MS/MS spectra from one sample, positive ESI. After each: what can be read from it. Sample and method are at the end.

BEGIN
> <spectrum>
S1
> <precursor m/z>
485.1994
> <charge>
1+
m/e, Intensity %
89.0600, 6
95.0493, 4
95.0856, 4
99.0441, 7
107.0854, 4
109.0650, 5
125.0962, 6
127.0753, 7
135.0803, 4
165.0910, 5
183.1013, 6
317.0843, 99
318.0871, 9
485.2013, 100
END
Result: C21H34NaO11+; most likely C21H34O11 as [M+Na]+. No structure assigned. Elutes at 2.6 min.
Peak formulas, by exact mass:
- 89.0600 = C4H9O2+
- 95.0493 = C6H7O+
- 95.0856 = C7H11+
- 99.0441 = C5H7O2+
- 107.0854 = C8H11+
- 109.0650 = C7H9O+
- 125.0962 = C8H13O+
- 127.0753 = C7H11O2+
- 135.0803 = C9H11O+
- 165.0910 = C10H13O2+
- 183.1013 = C10H15O3+
- 317.0843 = C11H18NaO9+ (loss of C10H16O2)
- 485.2013 = C21H34NaO11+ (precursor)

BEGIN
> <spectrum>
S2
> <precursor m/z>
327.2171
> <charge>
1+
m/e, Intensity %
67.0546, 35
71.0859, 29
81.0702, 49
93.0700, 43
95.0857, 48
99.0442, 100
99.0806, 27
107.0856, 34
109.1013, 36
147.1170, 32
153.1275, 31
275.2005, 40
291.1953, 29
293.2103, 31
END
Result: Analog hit: FA 18:3;O | [M+H]+ | delta +31.9898 | +O2. So [M+H]+ of C18H30O5. The formula is firmer than the structure. Elutes at 3.6 min.
Peak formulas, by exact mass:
- 67.0546 = C5H7+
- 71.0859 = C5H11+
- 81.0702 = C6H9+
- 93.0700 = C7H9+
- 95.0857 = C7H11+
- 99.0442 = C5H7O2+
- 99.0806 = C6H11O+
- 107.0856 = C8H11+
- 109.1013 = C8H13+
- 147.1170 = C11H15+ (loss of C7H16O5)
- 153.1275 = C10H17O+ (loss of C8H14O4)

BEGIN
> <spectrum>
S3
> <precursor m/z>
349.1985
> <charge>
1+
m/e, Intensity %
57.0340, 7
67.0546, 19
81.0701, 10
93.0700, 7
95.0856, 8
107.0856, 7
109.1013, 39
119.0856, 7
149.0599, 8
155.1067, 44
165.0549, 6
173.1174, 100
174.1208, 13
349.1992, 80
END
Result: Ion formula C20H29O5+; adduct and structure open. May be an in-source fragment. Elutes at 3.3 min.
Peak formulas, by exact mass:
- 57.0340 = C3H5O+
- 67.0546 = C5H7+
- 81.0701 = C6H9+
- 93.0700 = C7H9+
- 95.0856 = C7H11+
- 107.0856 = C8H11+
- 109.1013 = C8H13+
- 119.0856 = C9H11+
- 149.0599 = C9H9O2+
- 155.1067 = C9H15O2+ (loss of C11H14O3)
- 165.0549 = C9H9O3+ (loss of C11H20O2)
- 173.1174 = C9H17O3+ (loss of C11H12O2)
- 349.1992 = C20H29O5+ (precursor)

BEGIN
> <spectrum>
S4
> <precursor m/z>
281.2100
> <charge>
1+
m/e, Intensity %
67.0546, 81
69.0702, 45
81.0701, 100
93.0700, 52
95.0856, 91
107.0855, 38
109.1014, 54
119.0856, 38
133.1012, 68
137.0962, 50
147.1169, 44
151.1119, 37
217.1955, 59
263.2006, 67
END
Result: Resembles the [M+H]+ spectrum of FA 18:3;O (m/z 295.2268); the precursor differs by -CH2. Formula C17H28O3, [M+H]+. Most simply one CH2 fewer (demethylated form or lower homolog), position undetermined. The scaffold is a hypothesis. Elutes at 4.1 min.
Peak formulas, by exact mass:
- 67.0546 = C5H7+
- 69.0702 = C5H9+
- 81.0701 = C6H9+
- 93.0700 = C7H9+ (loss of C10H20O3)
- 95.0856 = C7H11+ (loss of C10H18O3)
- 107.0855 = C8H11+ (loss of C9H18O3)
- 109.1014 = C8H13+ (loss of C9H16O3)
- 119.0856 = C9H11+ (loss of C8H18O3)
- 133.1012 = C10H13+ (loss of C7H16O3)
- 137.0962 = C9H13O+ (loss of C8H16O2)
- 147.1169 = C11H15+ (loss of C6H14O3)
- 151.1119 = C10H15O+ (loss of C7H14O2)
- 263.2006 = C17H27O2+ (loss of H2O)

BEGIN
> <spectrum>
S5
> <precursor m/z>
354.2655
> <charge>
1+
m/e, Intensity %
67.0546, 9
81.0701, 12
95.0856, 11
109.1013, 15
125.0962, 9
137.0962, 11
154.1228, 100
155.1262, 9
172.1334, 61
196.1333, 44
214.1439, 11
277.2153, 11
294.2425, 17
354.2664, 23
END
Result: Ion formula C20H36NO4+; adduct and structure open. Elutes at 3.7 min.
Peak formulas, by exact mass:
- 67.0546 = C5H7+
- 81.0701 = C6H9+
- 95.0856 = C7H11+
- 109.1013 = C8H13+
- 125.0962 = C8H13O+
- 137.0962 = C9H13O+
- 154.1228 = C9H16NO+
- 172.1334 = C9H18NO2+ (loss of C11H18O2)
- 196.1333 = C11H18NO2+ (loss of C9H18O2)
- 214.1439 = C11H20NO3+ (loss of C9H16O)
- 277.2153 = C18H29O2+ (loss of C2H7NO2)
- 294.2425 = C18H32NO2+ (loss of C2H4O2)
- 354.2664 = C20H36NO4+ (precursor)

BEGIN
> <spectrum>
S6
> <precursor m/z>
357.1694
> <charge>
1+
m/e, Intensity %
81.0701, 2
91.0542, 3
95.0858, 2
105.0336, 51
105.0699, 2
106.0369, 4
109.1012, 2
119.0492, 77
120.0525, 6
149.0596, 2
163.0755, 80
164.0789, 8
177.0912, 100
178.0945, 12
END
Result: C21H25O5+; most likely C21H24O5 as [M+H]+. No structure assigned. Class: Benzene and substituted derivatives. Elutes at 4.5 min.
Peak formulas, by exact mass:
- 105.0336 = C7H5O+
- 119.0492 = C8H7O+
- 163.0755 = C10H11O2+ (loss of C11H14O3)
- 177.0912 = C11H13O2+ (loss of C10H12O3)

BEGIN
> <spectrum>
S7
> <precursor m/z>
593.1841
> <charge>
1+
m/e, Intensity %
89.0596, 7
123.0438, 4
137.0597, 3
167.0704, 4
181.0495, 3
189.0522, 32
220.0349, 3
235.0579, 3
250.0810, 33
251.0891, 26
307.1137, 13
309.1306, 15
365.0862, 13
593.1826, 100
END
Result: C26H34NaO14+; most likely C26H34O14 as [M+Na]+. No structure assigned. Elutes at 2.0 min.
Ranked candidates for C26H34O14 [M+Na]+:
- COc1cc(C(=O)OCC2OC(Oc3c(OC)cc(CC(O)CO)cc3OC)C(O)C(O)C2O)cc(OC)c1O (in silico): 0.12
- something else: 0.88
Peak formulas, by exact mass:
- 89.0596 = C4H9O2+
- 123.0438 = C7H7O2+
- 137.0597 = C8H9O2+
- 167.0704 = C9H11O3+
- 181.0495 = C9H9O4+
- 189.0522 = C9H10NaO3+
- 220.0349 = C9H9NaO5+•
- 235.0579 = C10H12NaO5+
- 250.0810 = C11H15NaO5+•
- 251.0891 = C11H16NaO5+
- 309.1306 = C14H22NaO6+
- 593.1826 = C26H34NaO14+ (precursor)

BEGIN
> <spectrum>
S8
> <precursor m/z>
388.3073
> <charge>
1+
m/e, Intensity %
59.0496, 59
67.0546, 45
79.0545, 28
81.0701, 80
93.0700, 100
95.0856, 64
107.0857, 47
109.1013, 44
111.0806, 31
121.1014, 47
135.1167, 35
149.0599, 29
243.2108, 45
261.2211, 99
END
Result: Ion formula C21H42NO5+; adduct and structure open. Elutes at 3.9 min.
Peak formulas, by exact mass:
- 59.0496 = C3H7O+
- 67.0546 = C5H7+
- 79.0545 = C6H7+
- 81.0701 = C6H9+
- 93.0700 = C7H9+
- 95.0856 = C7H11+
- 107.0857 = C8H11+
- 109.1013 = C8H13+
- 111.0806 = C7H11O+
- 121.1014 = C9H13+
- 135.1167 = C10H15+
- 149.0599 = C9H9O2+
- 243.2108 = C18H27+ (loss of C3H15NO5)
- 261.2211 = C18H29O+ (loss of C3H13NO4)

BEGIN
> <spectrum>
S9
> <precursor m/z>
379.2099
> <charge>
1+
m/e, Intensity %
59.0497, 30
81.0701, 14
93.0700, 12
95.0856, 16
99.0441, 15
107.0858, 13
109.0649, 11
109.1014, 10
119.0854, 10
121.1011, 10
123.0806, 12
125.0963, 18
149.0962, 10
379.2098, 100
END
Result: Ion formula C19H32NaO6+; adduct and structure open. This ion alone may not settle the call. Elutes at 2.7 min.
Peak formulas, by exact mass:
- 59.0497 = C3H7O+
- 81.0701 = C6H9+
- 93.0700 = C7H9+
- 95.0856 = C7H11+
- 99.0441 = C5H7O2+
- 107.0858 = C8H11+
- 109.0649 = C7H9O+
- 109.1014 = C8H13+
- 119.0854 = C9H11+
- 121.1011 = C9H13+
- 123.0806 = C8H11O+
- 125.0963 = C8H13O+
- 149.0962 = C10H13O+
- 379.2098 = C19H32NaO6+ (precursor)

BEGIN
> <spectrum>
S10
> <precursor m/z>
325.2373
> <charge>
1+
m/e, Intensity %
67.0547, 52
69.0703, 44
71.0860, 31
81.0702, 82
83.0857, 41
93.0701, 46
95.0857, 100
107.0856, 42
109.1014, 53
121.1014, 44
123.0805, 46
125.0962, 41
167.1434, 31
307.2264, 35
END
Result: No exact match. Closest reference: MG 16:1 ([M+H-H2O]+ 311.2581), shifted by +13.9793 (+O -H2). That gives C19H33O4+. The formula is firmer than the structure. Elutes at 4.0 min.
Peak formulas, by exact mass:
- 67.0547 = C5H7+
- 69.0703 = C5H9+
- 71.0860 = C5H11+
- 81.0702 = C6H9+
- 83.0857 = C6H11+
- 93.0701 = C7H9+
- 95.0857 = C7H11+
- 107.0856 = C8H11+
- 109.1014 = C8H13+
- 121.1014 = C9H13+
- 123.0805 = C8H11O+
- 125.0962 = C8H13O+

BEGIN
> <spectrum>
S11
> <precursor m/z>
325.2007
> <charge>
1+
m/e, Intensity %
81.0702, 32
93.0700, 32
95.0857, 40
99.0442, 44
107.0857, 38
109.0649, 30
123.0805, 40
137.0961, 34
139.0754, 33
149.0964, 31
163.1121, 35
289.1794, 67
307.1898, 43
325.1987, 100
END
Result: Unassigned. Elutes at 2.8 min.

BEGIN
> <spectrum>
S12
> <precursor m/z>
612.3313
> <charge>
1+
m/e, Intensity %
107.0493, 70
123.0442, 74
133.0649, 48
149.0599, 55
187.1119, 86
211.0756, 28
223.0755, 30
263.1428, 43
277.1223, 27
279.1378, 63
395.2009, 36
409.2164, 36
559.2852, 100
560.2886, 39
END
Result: C38H46NO6+; most likely C38H42O6 as [M+NH4]+. No structure assigned. Elutes at 4.0 min.
Peak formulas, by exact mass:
- 107.0493 = C7H7O+
- 123.0442 = C7H7O2+
- 133.0649 = C9H9O+
- 149.0599 = C9H9O2+
- 187.1119 = C13H15O+
- 211.0756 = C14H11O2+
- 223.0755 = C15H11O2+
- 263.1428 = C19H19O+
- 277.1223 = C19H17O2+
- 279.1378 = C19H19O2+
- 395.2009 = C28H27O2+
- 409.2164 = C29H29O2+
- 559.2852 = C38H39O4+ (loss of 2 H2O + NH3)

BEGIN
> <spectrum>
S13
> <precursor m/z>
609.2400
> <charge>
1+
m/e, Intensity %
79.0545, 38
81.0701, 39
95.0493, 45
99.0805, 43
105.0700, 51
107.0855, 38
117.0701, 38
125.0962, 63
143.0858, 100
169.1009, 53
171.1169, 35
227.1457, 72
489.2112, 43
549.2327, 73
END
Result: Level 4: C33H34F2N2O7 | [M+H]+. Elutes at 3.4 min.
Peak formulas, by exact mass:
- 81.0701 = C6H9+
- 95.0493 = C6H7O+
- 99.0805 = C6H11O+
- 105.0700 = C8H9+
- 107.0855 = C8H11+
- 125.0962 = C8H13O+
- 143.0858 = C11H11+
- 169.1009 = C13H13+
- 171.1169 = C13H15+
- 549.2327 = C32H33F2NO5+•

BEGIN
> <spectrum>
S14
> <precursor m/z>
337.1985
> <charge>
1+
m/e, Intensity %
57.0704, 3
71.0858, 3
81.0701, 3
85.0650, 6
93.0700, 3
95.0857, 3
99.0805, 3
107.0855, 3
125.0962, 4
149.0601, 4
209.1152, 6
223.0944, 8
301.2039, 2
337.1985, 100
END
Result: Ion formula C17H30NaO5+; adduct and structure open. This ion alone may not settle the call. Elutes at 3.4 min.
Peak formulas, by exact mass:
- 57.0704 = C4H9+
- 71.0858 = C5H11+
- 81.0701 = C6H9+
- 85.0650 = C5H9O+
- 93.0700 = C7H9+
- 95.0857 = C7H11+
- 99.0805 = C6H11O+
- 107.0855 = C8H11+
- 125.0962 = C8H13O+
- 149.0601 = C9H9O2+ (loss of C8H21NaO3)
- 209.1152 = C10H18NaO3+ (loss of C7H12O2)
- 223.0944 = C10H16NaO4+ (loss of C7H14O)
- 337.1985 = C17H30NaO5+ (precursor)

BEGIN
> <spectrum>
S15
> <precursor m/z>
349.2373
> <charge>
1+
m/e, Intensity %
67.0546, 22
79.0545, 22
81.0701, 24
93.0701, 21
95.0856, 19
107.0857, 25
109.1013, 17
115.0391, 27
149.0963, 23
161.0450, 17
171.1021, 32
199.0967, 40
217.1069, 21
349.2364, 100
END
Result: Ion formula C21H33O4+; adduct and structure open. Elutes at 3.8 min.
Peak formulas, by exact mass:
- 67.0546 = C5H7+
- 79.0545 = C6H7+
- 81.0701 = C6H9+
- 93.0701 = C7H9+
- 95.0856 = C7H11+
- 107.0857 = C8H11+
- 109.1013 = C8H13+
- 115.0391 = C5H7O3+
- 149.0963 = C10H13O+
- 171.1021 = C9H15O3+ (loss of C12H18O)
- 199.0967 = C10H15O4+ (loss of C11H18)
- 349.2364 = C21H33O4+ (precursor)

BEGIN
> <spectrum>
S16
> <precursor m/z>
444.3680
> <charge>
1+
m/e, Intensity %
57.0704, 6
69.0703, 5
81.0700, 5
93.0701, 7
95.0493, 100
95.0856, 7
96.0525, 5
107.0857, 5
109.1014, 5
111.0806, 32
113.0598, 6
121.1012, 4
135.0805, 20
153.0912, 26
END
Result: Ion formula C23H51NNaO5+; adduct and structure open. This ion alone may not settle the call. Elutes at 5.3 min.
Peak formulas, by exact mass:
- 57.0704 = C4H9+
- 69.0703 = C5H9+
- 81.0700 = C6H9+
- 93.0701 = C7H9+
- 95.0493 = C6H7O+
- 95.0856 = C7H11+
- 107.0857 = C8H11+
- 109.1014 = C8H13+
- 111.0806 = C7H11O+
- 113.0598 = C6H9O2+
- 121.1012 = C9H13+
- 135.0805 = C9H11O+
- 153.0912 = C9H13O2+

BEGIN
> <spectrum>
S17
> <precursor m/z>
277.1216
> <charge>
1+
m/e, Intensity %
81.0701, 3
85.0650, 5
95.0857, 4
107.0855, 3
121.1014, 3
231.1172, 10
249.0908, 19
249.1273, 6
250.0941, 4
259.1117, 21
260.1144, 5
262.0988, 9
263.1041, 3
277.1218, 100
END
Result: Ion formula C19H17O2+; adduct and structure open. Elutes at 2.7 min.
Peak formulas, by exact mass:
- 81.0701 = C6H9+ (loss of C13H8O2)
- 85.0650 = C5H9O+ (loss of C14H8O)
- 95.0857 = C7H11+ (loss of C12H6O2)
- 107.0855 = C8H11+ (loss of C11H6O2)
- 231.1172 = C18H15+ (loss of CH2O2)
- 249.0908 = C17H13O2+ (loss of C2H4)
- 249.1273 = C18H17O+ (loss of CO)
- 259.1117 = C19H15O+ (loss of H2O)
- 262.0988 = C18H14O2+•
- 277.1218 = C19H17O2+ (precursor)

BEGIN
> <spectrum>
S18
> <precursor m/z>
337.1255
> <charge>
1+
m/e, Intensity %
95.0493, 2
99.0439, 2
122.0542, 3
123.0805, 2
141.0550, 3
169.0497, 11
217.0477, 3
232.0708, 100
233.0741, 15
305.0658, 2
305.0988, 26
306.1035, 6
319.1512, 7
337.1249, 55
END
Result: C15H22NaO7+; most likely C15H22O7 as [M+Na]+. No structure assigned. Elutes at 2.0 min.
Ranked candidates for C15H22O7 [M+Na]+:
- COc1cc(C=CCO)cc(OC)c1OC(CO)C(O)CO (in silico): 0.22
- something else: 0.78
Peak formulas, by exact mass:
- 169.0497 = C8H9O4+ (loss of C7H13NaO3)
- 232.0708 = C11H13NaO4+•
- 305.0988 = C14H18NaO6+ (loss of CH4O)
- 337.1249 = C15H22NaO7+ (precursor)

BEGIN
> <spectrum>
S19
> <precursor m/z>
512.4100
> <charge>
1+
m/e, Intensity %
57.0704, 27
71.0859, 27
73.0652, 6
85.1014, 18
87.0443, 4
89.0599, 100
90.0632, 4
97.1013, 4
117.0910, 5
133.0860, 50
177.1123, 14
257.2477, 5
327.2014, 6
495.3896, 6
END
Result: C33H54NO3+ fits the precursor and fragments; [M+NH4]+ of C33H50O3. Structure not assigned. Elutes at 4.6 min.
Peak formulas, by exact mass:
- 57.0704 = C4H9+
- 71.0859 = C5H11+
- 73.0652 = C4H9O+
- 85.1014 = C6H13+
- 97.1013 = C7H13+
- 117.0910 = C6H13O2+
- 257.2477 = C16H33O2+

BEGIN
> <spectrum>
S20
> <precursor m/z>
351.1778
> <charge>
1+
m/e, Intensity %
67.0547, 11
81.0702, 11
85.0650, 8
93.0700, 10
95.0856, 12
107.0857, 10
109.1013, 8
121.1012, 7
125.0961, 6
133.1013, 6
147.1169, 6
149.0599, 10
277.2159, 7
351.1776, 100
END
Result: C17H28NaO6+; most likely C17H28O6 as [M+Na]+. No structure assigned. This ion alone may not settle the call. Elutes at 3.1 min.
Peak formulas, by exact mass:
- 67.0547 = C5H7+
- 81.0702 = C6H9+
- 85.0650 = C5H9O+
- 93.0700 = C7H9+
- 95.0856 = C7H11+
- 107.0857 = C8H11+
- 109.1013 = C8H13+
- 121.1012 = C9H13+
- 125.0961 = C8H13O+
- 133.1013 = C10H13+
- 147.1169 = C11H15+
- 149.0599 = C9H9O2+
- 351.1776 = C17H28NaO6+ (precursor)

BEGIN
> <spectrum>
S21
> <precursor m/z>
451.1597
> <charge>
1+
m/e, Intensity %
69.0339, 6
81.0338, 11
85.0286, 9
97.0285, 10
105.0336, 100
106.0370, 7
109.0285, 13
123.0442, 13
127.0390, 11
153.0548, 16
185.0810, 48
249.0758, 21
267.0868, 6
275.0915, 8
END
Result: C22H27O10+; most likely C22H26O10 as [M+H]+. No structure assigned. Elutes at 2.8 min.
Ranked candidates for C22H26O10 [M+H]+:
- COc1cc(OC2OC(COC(=O)c3ccccc3)C(O)C(O)C2O)cc(OC)c1OC (in silico): 0.18
- something else: 0.82
Peak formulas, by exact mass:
- 69.0339 = C4H5O+
- 81.0338 = C5H5O+
- 85.0286 = C4H5O2+
- 97.0285 = C5H5O2+
- 105.0336 = C7H5O+
- 109.0285 = C6H5O2+
- 123.0442 = C7H7O2+
- 127.0390 = C6H7O3+
- 153.0548 = C8H9O3+
- 185.0810 = C9H13O4+
- 249.0758 = C13H13O5+
- 267.0868 = C13H15O6+ (loss of C9H12O4)
- 275.0915 = C15H15O5+ (loss of C7H12O5)

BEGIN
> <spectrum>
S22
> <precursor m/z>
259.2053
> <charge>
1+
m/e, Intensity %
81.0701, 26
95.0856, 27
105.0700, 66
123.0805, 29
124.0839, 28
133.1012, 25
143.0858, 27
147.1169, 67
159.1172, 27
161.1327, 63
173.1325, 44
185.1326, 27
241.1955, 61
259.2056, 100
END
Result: Ion formula C18H27O+; adduct and structure open. Elutes at 3.7 min.
Peak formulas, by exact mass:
- 81.0701 = C6H9+ (loss of C12H18O)
- 95.0856 = C7H11+ (loss of C11H16O)
- 105.0700 = C8H9+ (loss of C10H18O)
- 123.0805 = C8H11O+ (loss of C10H16)
- 133.1012 = C10H13+ (loss of C8H14O)
- 143.0858 = C11H11+ (loss of C7H16O)
- 147.1169 = C11H15+ (loss of C7H12O)
- 159.1172 = C12H15+ (loss of C6H12O)
- 161.1327 = C12H17+ (loss of C6H10O)
- 173.1325 = C13H17+ (loss of C5H10O)
- 185.1326 = C14H17+ (loss of C4H10O)
- 241.1955 = C18H25+ (loss of H2O)
- 259.2056 = C18H27O+ (precursor)

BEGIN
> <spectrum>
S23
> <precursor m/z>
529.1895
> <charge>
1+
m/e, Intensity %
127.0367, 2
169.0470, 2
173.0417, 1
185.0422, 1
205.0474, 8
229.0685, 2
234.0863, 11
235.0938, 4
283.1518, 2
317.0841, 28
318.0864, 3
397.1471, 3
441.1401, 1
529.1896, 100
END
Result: C22H34NaO13+; most likely C22H34O13 as [M+Na]+. No structure assigned. Elutes at 1.7 min.
Peak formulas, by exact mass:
- 127.0367 = C4H8NaO3+
- 169.0470 = C6H10NaO4+
- 185.0422 = C6H10NaO5+
- 205.0474 = C9H10NaO4+
- 229.0685 = C8H14NaO6+
- 234.0863 = C11H15NaO4+•
- 235.0938 = C11H16NaO4+
- 283.1518 = C13H24NaO5+
- 317.0841 = C11H18NaO9+
- 397.1471 = C17H26NaO9+ (loss of C5H8O4)
- 529.1896 = C22H34NaO13+ (precursor)

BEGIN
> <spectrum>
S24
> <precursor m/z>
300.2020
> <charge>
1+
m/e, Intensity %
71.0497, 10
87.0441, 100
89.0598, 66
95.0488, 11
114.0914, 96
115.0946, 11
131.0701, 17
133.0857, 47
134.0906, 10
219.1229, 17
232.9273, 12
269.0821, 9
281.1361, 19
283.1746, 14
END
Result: Ion formula C12H30NO7+; adduct and structure open. Class: Organooxygen compounds. Elutes at 1.1 min.
Peak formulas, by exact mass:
- 71.0497 = C4H7O+
- 87.0441 = C4H7O2+
- 89.0598 = C4H9O2+
- 95.0488 = C6H7O+
- 131.0701 = C6H11O3+ (loss of C6H19NO4)
- 133.0857 = C6H13O3+ (loss of C6H17NO4)
- 219.1229 = C10H19O5+ (loss of C2H11NO2)
- 283.1746 = C12H27O7+ (loss of NH3)

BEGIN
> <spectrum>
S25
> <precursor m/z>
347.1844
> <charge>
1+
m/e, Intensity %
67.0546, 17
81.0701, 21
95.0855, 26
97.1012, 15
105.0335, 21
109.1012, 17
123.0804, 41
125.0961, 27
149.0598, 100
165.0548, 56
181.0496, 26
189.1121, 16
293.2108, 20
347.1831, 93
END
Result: Ion formula C20H27O5+; adduct and structure open. May be an in-source fragment. Elutes at 3.4 min.
Peak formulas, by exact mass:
- 67.0546 = C5H7+
- 81.0701 = C6H9+
- 95.0855 = C7H11+
- 97.1012 = C7H13+
- 105.0335 = C7H5O+
- 109.1012 = C8H13+
- 123.0804 = C8H11O+
- 125.0961 = C8H13O+
- 149.0598 = C9H9O2+ (loss of C11H18O3)
- 165.0548 = C9H9O3+ (loss of C11H18O2)
- 181.0496 = C9H9O4+ (loss of C11H18O)
- 189.1121 = C9H17O4+ (loss of C11H10O)
- 347.1831 = C20H27O5+ (precursor)

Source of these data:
Sample origin: Homo sapiens
MS platform: Q Exactive
Study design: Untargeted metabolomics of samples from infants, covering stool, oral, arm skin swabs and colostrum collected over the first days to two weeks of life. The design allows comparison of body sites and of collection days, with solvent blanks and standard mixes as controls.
Extract: ethanol-water (9:1)
Material: arm skin swab
Method: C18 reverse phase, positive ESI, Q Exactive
Time: day 2
MassIVE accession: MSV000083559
